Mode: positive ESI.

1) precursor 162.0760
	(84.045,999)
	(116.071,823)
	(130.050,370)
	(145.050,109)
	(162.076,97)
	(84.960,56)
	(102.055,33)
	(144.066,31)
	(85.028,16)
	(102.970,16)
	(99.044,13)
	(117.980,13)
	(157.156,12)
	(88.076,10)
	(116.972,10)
[M+H]+ of Glutamic acid gamma methyl ester (C6H11NO4); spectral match. COC(=O)CCC(N)C(=O)O. Retention time: 4.1 min.
Peak assignments: 84.045: C4H6NO+ | 85.028: C4H5O2+ | 99.044: C5H7O2+ | 102.055: C4H8NO2+ from *CCC(N)C(=O)O | 116.071: C5H10NO2+ | 144.066: C6H10NO3+ | 145.050: C6H9O4+ | 162.076: C6H12NO4+ precursor

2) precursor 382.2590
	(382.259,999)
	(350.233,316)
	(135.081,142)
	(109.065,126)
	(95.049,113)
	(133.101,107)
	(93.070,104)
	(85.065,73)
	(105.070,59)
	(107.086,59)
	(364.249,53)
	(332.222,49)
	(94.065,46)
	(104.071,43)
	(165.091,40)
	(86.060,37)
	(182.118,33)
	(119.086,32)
Ion C21H36NO5+, likely [M+H]+ of C21H35NO5; structure open. Confidence 0.87. Retention time: 4.1 min.
Peak assignments: 85.065: C5H9O+ | 86.060: C4H8NO+ | 93.070: C7H9+ | 94.065: C6H8N+ | 95.049: C6H7O+ | 104.071: C4H10NO2+ | 105.070: C8H9+ | 107.086: C8H11+ | 109.065: C7H9O+ | 119.086: C9H11+ | 133.101: C10H13+ | 135.081: C9H11O+ | 165.091: C10H13O2+ | 182.118: C10H16NO2+ | 332.222: C20H30NO3+ | 350.233: C20H32NO4+ | 364.249: C21H34NO4+ | 382.259: C21H36NO5+ precursor

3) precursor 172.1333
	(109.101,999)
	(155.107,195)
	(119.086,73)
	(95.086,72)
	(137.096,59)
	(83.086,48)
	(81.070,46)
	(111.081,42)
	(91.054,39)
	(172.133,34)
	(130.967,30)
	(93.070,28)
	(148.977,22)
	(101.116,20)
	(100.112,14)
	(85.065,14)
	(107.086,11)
Ion C9H18NO2+, likely [M+NH4]+ of C9H14O2; structure open. Confidence 0.83. Retention time: 4.1 min.
Peak assignments: 81.070: C6H9+ | 83.086: C6H11+ | 95.086: C7H11+ | 109.101: C8H13+ | 111.081: C7H11O+ | 119.086: C9H11+ | 137.096: C9H13O+ | 155.107: C9H15O2+ | 172.133: C9H18NO2+ precursor

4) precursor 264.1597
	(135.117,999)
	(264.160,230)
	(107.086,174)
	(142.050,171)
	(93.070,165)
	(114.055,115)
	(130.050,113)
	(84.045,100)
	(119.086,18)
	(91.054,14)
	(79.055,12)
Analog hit: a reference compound | CC1=C(CN2CCCC2C(=O)O)C(C)(C)CC=C1 | [M+H]+ | delta +13.9793 | +O -H2. That gives C15H21NO3 ([M+H]+). Likely change: CH2 oxidized to a carbonyl. The link is tentative. Retention time: 4.2 min.
Peak assignments: 84.045: C4H6NO+ | 93.070: C7H9+ | 107.086: C8H11+ | 114.055: C5H8NO2+ | 119.086: C9H11+ | 135.117: C10H15+ | 142.050: C6H8NO3+ | 264.160: C15H22NO3+ precursor

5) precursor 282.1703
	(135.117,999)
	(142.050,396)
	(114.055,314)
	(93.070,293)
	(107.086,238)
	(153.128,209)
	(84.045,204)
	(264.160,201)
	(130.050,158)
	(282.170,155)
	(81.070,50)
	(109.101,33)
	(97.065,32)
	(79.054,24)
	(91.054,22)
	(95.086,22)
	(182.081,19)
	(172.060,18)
The ion is C15H24NO4+. Confidence 1.00. Retention time: 4.2 min.
Peak assignments: 81.070: C6H9+ | 84.045: C4H6NO+ | 93.070: C7H9+ | 107.086: C8H11+ | 114.055: C5H8NO2+ | 135.117: C10H15+ | 142.050: C6H8NO3+ | 153.128: C10H17O+ | 264.160: C15H22NO3+ | 282.170: C15H24NO4+ precursor

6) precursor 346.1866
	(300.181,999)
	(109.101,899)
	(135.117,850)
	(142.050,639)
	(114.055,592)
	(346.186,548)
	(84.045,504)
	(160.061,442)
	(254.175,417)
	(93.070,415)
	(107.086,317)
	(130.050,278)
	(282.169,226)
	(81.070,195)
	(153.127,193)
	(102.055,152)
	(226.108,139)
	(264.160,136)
Best ion formula, uncertain: C16H28NO7+. Confidence 0.78. Retention time: 4.3 min.
Peak assignments: 81.070: C6H9+ | 84.045: C4H6NO+ | 93.070: C7H9+ | 102.055: C4H8NO2+ | 107.086: C8H11+ | 109.101: C8H13+ | 114.055: C5H8NO2+ | 135.117: C10H15+ | 142.050: C6H8NO3+ | 153.127: C10H17O+ | 160.061: C6H10NO4+ | 226.108: C11H16NO4+ | 254.175: C14H24NO3+ | 264.160: C15H22NO3+ | 282.169: C15H24NO4+ | 300.181: C15H26NO5+ | 346.186: C16H28NO7+ precursor

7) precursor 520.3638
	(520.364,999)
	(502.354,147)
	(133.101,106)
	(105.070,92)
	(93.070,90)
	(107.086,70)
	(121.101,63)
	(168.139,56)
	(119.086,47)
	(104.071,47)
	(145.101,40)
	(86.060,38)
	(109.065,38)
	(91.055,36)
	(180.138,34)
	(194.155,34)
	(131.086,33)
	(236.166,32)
The ion is C30H50NO6+. Confidence 0.91. Retention time: 4.4 min.
Peak assignments: 86.060: C4H8NO+ | 91.055: C7H7+ | 93.070: C7H9+ | 104.071: C4H10NO2+ | 105.070: C8H9+ | 107.086: C8H11+ | 109.065: C7H9O+ | 119.086: C9H11+ | 121.101: C9H13+ | 131.086: C10H11+ | 133.101: C10H13+ | 145.101: C11H13+ | 168.139: C10H18NO+ | 180.138: C11H18NO+ | 236.166: C14H22NO2+ | 502.354: C30H48NO5+ | 520.364: C30H50NO6+ precursor

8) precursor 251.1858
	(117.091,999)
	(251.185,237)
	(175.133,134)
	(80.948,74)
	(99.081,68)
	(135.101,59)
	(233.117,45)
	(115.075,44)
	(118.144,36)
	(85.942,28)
Ion C12H27O5+, likely [M+H]+ of C12H26O5; structure open. Likely class: Organooxygen compounds. Confidence 0.98. Retention time: 4.5 min.
Peak assignments: 99.081: C6H11O+ | 115.075: C6H11O2+ | 117.091: C6H13O2+ | 135.101: C6H15O3+ | 175.133: C9H19O3+ | 251.185: C12H27O5+ precursor
Chance of each structure for C12H26O5 [M+H]+: 29% CC(O)COCC(C)OC(C)COCC(C)O | 18% Tetrapropylene glycol, CC(O)COC(C)COC(C)COC(C)CO | 17% CC(O)COC(C)COCC(C)OCC(C)O | 9% 1-[2-[2-(2-hydroxypropoxy)propoxy]propoxy]propan-2-ol, CC(O)COCC(C)OCC(C)OCC(C)O | 9% 3-[3-[3-(3-hydroxypropoxy)propoxy]propoxy]propan-1-ol, OCCCOCCCOCCCOCCCO | 18% something else

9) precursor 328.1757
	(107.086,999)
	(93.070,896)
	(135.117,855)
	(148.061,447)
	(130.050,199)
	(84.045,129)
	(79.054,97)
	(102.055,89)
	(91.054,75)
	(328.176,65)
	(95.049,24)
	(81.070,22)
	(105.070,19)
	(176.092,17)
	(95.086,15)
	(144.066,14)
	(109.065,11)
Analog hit: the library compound | CC(=CCNC(CCC(=O)O)C(=O)O)CCC=C(C)C(=O)O | [M+H]+ | delta +14.0157 | +CH2. So [M+H]+ of C16H25NO6. Probably one more CH2 (methylated form or homolog); the site is not known. The link is tentative. Retention time: 4.7 min.
Peak assignments: 79.054: C6H7+ | 81.070: C6H9+ | 84.045: C4H6NO+ | 91.054: C7H7+ | 93.070: C7H9+ | 95.049: C6H7O+ | 95.086: C7H11+ | 102.055: C4H8NO2+ | 105.070: C8H9+ | 107.086: C8H11+ | 109.065: C7H9O+ | 135.117: C10H15+ | 144.066: C6H10NO3+ | 148.061: C5H10NO4+ | 328.176: C16H26NO6+ precursor

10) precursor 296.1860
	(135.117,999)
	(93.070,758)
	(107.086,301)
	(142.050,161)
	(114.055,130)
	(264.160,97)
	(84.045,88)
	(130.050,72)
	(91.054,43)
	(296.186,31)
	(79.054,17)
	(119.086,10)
The ion is C16H26NO4+. Confidence 1.00. Retention time: 4.7 min.
Peak assignments: 84.045: C4H6NO+ | 91.054: C7H7+ | 93.070: C7H9+ | 107.086: C8H11+ | 114.055: C5H8NO2+ | 135.117: C10H15+ | 142.050: C6H8NO3+ | 264.160: C15H22NO3+ | 296.186: C16H26NO4+ precursor

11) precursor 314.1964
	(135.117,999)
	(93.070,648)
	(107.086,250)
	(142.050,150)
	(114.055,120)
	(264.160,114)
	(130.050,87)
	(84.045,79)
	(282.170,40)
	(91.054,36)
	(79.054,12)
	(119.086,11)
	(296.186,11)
Ion C16H28NO5+, likely [M+H]+ of C16H27NO5; structure open. Likely class: Carboxylic acids and derivatives. Confidence 0.91. Retention time: 4.7 min.
Peak assignments: 84.045: C4H6NO+ | 93.070: C7H9+ | 107.086: C8H11+ | 114.055: C5H8NO2+ | 135.117: C10H15+ | 142.050: C6H8NO3+ | 264.160: C15H22NO3+

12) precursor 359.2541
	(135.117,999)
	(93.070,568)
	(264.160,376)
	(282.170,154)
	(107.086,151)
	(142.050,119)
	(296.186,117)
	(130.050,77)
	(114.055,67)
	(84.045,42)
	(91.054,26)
Ion C18H35N2O5+; neutral C18H34N2O5, RDBE 3; structure open. Retention time: 4.7 min.
Peak assignments: 84.045: C4H6NO+ | 93.070: C7H9+ | 107.086: C8H11+ | 114.055: C5H8NO2+ | 135.117: C10H15+ | 142.050: C6H8NO3+ | 264.160: C15H22NO3+ | 282.170: C15H24NO4+ | 296.186: C16H26NO4+

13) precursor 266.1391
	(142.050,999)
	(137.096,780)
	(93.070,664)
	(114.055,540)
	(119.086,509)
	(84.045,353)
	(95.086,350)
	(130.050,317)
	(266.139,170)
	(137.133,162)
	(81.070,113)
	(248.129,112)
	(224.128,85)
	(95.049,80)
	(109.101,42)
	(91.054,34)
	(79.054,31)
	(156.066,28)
The ion is C14H20NO4+. Likely class: Carboxylic acids and derivatives. Confidence 1.00. Retention time: 4.8 min.
Peak assignments: 81.070: C6H9+ | 84.045: C4H6NO+ | 93.070: C7H9+ | 95.049: C6H7O+ | 95.086: C7H11+ | 109.101: C8H13+ | 114.055: C5H8NO2+ | 119.086: C9H11+ | 137.096: C9H13O+ | 137.133: C10H17+ | 142.050: C6H8NO3+ | 224.128: C12H18NO3+ | 248.129: C14H18NO3+ | 266.139: C14H20NO4+ precursor

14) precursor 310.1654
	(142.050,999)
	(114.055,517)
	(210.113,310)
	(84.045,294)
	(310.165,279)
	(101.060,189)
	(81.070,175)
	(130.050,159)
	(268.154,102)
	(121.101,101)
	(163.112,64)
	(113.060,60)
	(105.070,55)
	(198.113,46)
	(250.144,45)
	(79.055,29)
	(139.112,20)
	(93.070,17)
The ion is C16H24NO5+. Likely class: Carboxylic acids and derivatives. Confidence 0.94. Retention time: 4.8 min.
Peak assignments: 81.070: C6H9+ | 84.045: C4H6NO+ | 101.060: C5H9O2+ | 105.070: C8H9+ | 113.060: C6H9O2+ | 114.055: C5H8NO2+ | 121.101: C9H13+ | 142.050: C6H8NO3+ | 163.112: C11H15O+ | 198.113: C10H16NO3+ | 210.113: C11H16NO3+ | 250.144: C14H20NO3+ | 268.154: C14H22NO4+ | 310.165: C16H24NO5+ precursor

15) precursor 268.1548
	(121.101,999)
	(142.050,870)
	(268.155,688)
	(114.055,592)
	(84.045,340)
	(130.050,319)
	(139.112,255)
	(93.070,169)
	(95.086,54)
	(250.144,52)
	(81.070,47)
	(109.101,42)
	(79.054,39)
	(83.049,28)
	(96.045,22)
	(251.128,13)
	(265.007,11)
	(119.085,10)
The ion is C14H22NO4+. Likely class: Carboxylic acids and derivatives. Confidence 1.00. Retention time: 4.9 min.
Peak assignments: 81.070: C6H9+ | 84.045: C4H6NO+ | 93.070: C7H9+ | 95.086: C7H11+ | 109.101: C8H13+ | 114.055: C5H8NO2+ | 121.101: C9H13+ | 139.112: C9H15O+ | 142.050: C6H8NO3+ | 250.144: C14H20NO3+ | 268.155: C14H22NO4+ precursor

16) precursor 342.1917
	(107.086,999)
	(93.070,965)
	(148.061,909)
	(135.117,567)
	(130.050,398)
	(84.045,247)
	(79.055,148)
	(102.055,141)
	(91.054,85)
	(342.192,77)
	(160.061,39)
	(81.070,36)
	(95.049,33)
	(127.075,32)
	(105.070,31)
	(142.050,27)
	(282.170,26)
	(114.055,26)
Ion C17H28NO6+, likely [M+H]+ of C17H27NO6; structure open. Confidence 0.85. Retention time: 4.9 min.
Peak assignments: 79.055: C6H7+ | 84.045: C4H6NO+ | 91.054: C7H7+ | 93.070: C7H9+ | 102.055: C4H8NO2+ | 107.086: C8H11+ | 135.117: C10H15+ | 148.061: C5H10NO4+ | 342.192: C17H28NO6+ precursor

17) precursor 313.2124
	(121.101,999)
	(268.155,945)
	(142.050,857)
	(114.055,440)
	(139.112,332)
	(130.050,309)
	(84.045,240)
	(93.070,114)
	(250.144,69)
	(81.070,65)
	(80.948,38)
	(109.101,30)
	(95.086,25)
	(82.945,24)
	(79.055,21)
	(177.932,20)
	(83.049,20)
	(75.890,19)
The ion is C16H29N2O4+. Confidence 0.94. Retention time: 5.1 min.
Peak assignments: 81.070: C6H9+ | 84.045: C4H6NO+ | 93.070: C7H9+ | 114.055: C5H8NO2+ | 121.101: C9H13+ | 139.112: C9H15O+ | 142.050: C6H8NO3+ | 250.144: C14H20NO3+ | 268.155: C14H22NO4+

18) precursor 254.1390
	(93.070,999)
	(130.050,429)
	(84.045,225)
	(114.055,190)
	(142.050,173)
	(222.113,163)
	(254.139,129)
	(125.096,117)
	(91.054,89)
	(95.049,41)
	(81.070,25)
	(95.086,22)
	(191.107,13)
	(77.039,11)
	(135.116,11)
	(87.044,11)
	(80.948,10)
The ion is C13H20NO4+. Likely class: Carboxylic acids and derivatives. Confidence 0.95. Retention time: 5.2 min.
Peak assignments: 84.045: C4H6NO+ | 91.054: C7H7+ | 93.070: C7H9+ | 95.049: C6H7O+ | 114.055: C5H8NO2+ | 125.096: C8H13O+ | 142.050: C6H8NO3+ | 222.113: C12H16NO3+ | 254.139: C13H20NO4+ precursor

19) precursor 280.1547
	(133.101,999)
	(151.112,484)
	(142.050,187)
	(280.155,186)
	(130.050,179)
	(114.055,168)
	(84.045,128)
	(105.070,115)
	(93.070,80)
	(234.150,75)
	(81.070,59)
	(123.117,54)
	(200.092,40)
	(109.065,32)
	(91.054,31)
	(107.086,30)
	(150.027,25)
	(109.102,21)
The ion is C15H22NO4+. Confidence 1.00. Retention time: 5.2 min.
Peak assignments: 81.070: C6H9+ | 84.045: C4H6NO+ | 93.070: C7H9+ | 105.070: C8H9+ | 114.055: C5H8NO2+ | 123.117: C9H15+ | 133.101: C10H13+ | 142.050: C6H8NO3+ | 151.112: C10H15O+ | 200.092: C9H14NO4+ | 234.150: C14H20NO2+ | 280.155: C15H22NO4+ precursor

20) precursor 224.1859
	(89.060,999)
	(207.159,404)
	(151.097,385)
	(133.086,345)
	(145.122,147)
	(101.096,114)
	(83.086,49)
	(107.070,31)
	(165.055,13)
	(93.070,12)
Triethylene glycol monobutyl ether, CCCCOCCOCCOCCO; C10H22O4, [M+NH4]+. No standard was run. Likely class: Organooxygen compounds. Confidence 0.96. Retention time: 5.2 min.
Peak assignments: 83.086: C6H11+ | 89.060: C4H9O2+ from *CCOCCO | 101.096: C6H13O+ from *CCOCCCC | 145.122: C8H17O2+ from *CCOCCOCCCC | 151.097: C6H15O4+ from *OCCOCCOCCO | 207.159: C10H23O4+
Chance of each structure for C10H22O4 [M+NH4]+: 96% Triethylene glycol monobutyl ether, CCCCOCCOCCOCCO | 4% something else

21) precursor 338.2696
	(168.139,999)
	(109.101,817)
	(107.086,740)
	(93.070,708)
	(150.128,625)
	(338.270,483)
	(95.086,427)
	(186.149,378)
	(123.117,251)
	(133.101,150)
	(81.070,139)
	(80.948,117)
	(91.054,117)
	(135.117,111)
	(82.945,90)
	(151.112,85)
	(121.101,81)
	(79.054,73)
Ion C20H36NO3+, likely [M+H]+ of C20H35NO3; structure open. Confidence 0.90. Retention time: 5.3 min.
Peak assignments: 79.054: C6H7+ | 81.070: C6H9+ | 91.054: C7H7+ | 93.070: C7H9+ | 95.086: C7H11+ | 107.086: C8H11+ | 109.101: C8H13+ | 121.101: C9H13+ | 123.117: C9H15+ | 133.101: C10H13+ | 135.117: C10H15+ | 150.128: C10H16N+ | 151.112: C10H15O+ | 168.139: C10H18NO+ | 186.149: C10H20NO2+ | 338.270: C20H36NO3+ precursor

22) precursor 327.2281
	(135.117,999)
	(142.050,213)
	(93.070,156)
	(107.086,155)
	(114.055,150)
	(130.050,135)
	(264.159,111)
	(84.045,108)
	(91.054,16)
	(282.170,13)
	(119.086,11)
The ion is C17H31N2O4+. Confidence 0.99. Retention time: 5.3 min.
Peak assignments: 84.045: C4H6NO+ | 93.070: C7H9+ | 107.086: C8H11+ | 114.055: C5H8NO2+ | 135.117: C10H15+ | 142.050: C6H8NO3+ | 264.159: C15H22NO3+

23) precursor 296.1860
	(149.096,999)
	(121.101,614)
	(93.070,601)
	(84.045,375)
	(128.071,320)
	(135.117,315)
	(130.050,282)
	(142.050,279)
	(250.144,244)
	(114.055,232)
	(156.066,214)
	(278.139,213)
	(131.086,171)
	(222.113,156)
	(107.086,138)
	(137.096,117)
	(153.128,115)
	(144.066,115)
The ion is C16H26NO4+. Confidence 0.91. Retention time: 5.4 min.
Peak assignments: 84.045: C4H6NO+ | 93.070: C7H9+ | 107.086: C8H11+ | 114.055: C5H8NO2+ | 121.101: C9H13+ | 128.071: C6H10NO2+ | 131.086: C10H11+ | 135.117: C10H15+ | 137.096: C9H13O+ | 142.050: C6H8NO3+ | 144.066: C6H10NO3+ | 149.096: C10H13O+ | 153.128: C10H17O+ | 156.066: C7H10NO3+ | 222.113: C12H16NO3+ | 250.144: C14H20NO3+

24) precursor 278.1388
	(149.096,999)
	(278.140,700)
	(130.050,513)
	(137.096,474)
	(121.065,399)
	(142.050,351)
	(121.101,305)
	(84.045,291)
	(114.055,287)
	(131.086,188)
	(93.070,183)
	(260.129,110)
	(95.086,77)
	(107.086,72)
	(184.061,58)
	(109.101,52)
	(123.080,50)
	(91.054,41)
The ion is C15H20NO4+. Confidence 1.00. Retention time: 5.6 min.
Peak assignments: 84.045: C4H6NO+ | 91.054: C7H7+ | 93.070: C7H9+ | 95.086: C7H11+ | 107.086: C8H11+ | 109.101: C8H13+ | 114.055: C5H8NO2+ | 121.065: C8H9O+ | 121.101: C9H13+ | 123.080: C8H11O+ | 131.086: C10H11+ | 137.096: C9H13O+ | 142.050: C6H8NO3+ | 149.096: C10H13O+ | 184.061: C8H10NO4+ | 260.129: C15H18NO3+ | 278.140: C15H20NO4+ precursor

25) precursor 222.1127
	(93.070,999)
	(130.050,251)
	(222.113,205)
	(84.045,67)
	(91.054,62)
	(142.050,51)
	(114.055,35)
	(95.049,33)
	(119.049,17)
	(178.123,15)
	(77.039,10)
The ion is C12H16NO3+. Likely class: Carboxylic acids and derivatives. Confidence 1.00. Retention time: 5.7 min.
Peak assignments: 84.045: C4H6NO+ | 91.054: C7H7+ | 93.070: C7H9+ | 142.050: C6H8NO3+ | 222.113: C12H16NO3+ precursor

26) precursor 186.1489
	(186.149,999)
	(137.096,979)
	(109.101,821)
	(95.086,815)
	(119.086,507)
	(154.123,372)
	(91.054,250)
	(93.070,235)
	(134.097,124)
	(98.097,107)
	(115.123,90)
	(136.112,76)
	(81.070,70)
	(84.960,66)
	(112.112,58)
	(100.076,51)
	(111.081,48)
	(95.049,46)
The ion is C10H20NO2+. Confidence 1.00. Retention time: 5.7 min.
Peak assignments: 81.070: C6H9+ | 91.054: C7H7+ | 93.070: C7H9+ | 95.049: C6H7O+ | 95.086: C7H11+ | 98.097: C6H12N+ | 100.076: C5H10NO+ | 109.101: C8H13+ | 111.081: C7H11O+ | 112.112: C7H14N+ | 119.086: C9H11+ | 134.097: C9H12N+ | 136.112: C9H14N+ | 137.096: C9H13O+ | 154.123: C9H16NO+ | 186.149: C10H20NO2+ precursor

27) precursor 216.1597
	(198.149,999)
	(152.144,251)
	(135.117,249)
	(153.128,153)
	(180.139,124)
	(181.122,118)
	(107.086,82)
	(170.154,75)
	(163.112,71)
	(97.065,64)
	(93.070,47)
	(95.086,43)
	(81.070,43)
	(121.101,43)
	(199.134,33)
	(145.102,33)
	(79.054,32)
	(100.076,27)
Level 3: related to the [M+H]+ ion of a known compound, CCCC(C)CC(CN)CC(=O)O, with +CO (+27.9949 Da). Formula C11H21NO3, [M+H]+. The formula is firmer than the structure. Retention time: 5.7 min.
Peak assignments: 79.054: C6H7+ | 81.070: C6H9+ | 93.070: C7H9+ | 95.086: C7H11+ | 97.065: C6H9O+ | 100.076: C5H10NO+ | 107.086: C8H11+ | 135.117: C10H15+ | 152.144: C10H18N+ | 153.128: C10H17O+ | 163.112: C11H15O+ | 170.154: C10H20NO+ | 180.139: C11H18NO+ | 181.122: C11H17O2+ | 198.149: C11H20NO2+ | 199.134: C11H19O3+

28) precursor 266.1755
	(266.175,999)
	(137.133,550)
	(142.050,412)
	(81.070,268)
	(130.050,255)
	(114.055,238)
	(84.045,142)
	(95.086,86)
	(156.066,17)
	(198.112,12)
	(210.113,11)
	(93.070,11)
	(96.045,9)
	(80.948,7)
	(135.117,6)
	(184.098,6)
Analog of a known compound (CC(C)=CCCC(C)=CCN1CCCC1C(=O)O); mass difference +13.9793, +O -H2. Formula C15H23NO3, [M+H]+. The scaffold is a hypothesis. Retention time: 5.8 min.
Peak assignments: 81.070: C6H9+ | 84.045: C4H6NO+ | 95.086: C7H11+ | 114.055: C5H8NO2+ | 137.133: C10H17+ | 142.050: C6H8NO3+ | 266.175: C15H24NO3+ precursor

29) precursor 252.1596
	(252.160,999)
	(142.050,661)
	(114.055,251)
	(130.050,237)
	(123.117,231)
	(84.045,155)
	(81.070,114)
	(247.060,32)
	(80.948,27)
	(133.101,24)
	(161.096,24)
Best ion formula, uncertain: C14H22NO3+. Likely class: Carboxylic acids and derivatives. Confidence 0.83. Retention time: 5.9 min.
Peak assignments: 81.070: C6H9+ | 84.045: C4H6NO+ | 114.055: C5H8NO2+ | 123.117: C9H15+ | 142.050: C6H8NO3+ | 252.160: C14H22NO3+ precursor

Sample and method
Mass spectrometer: Q Exactive
Method: Q Exactive
Run type: standard
Material: 7'-OH-L-NGG
Study: 220420 CCEP2107JA EnvMetabOrbi
Keywords: Ocean
Accession: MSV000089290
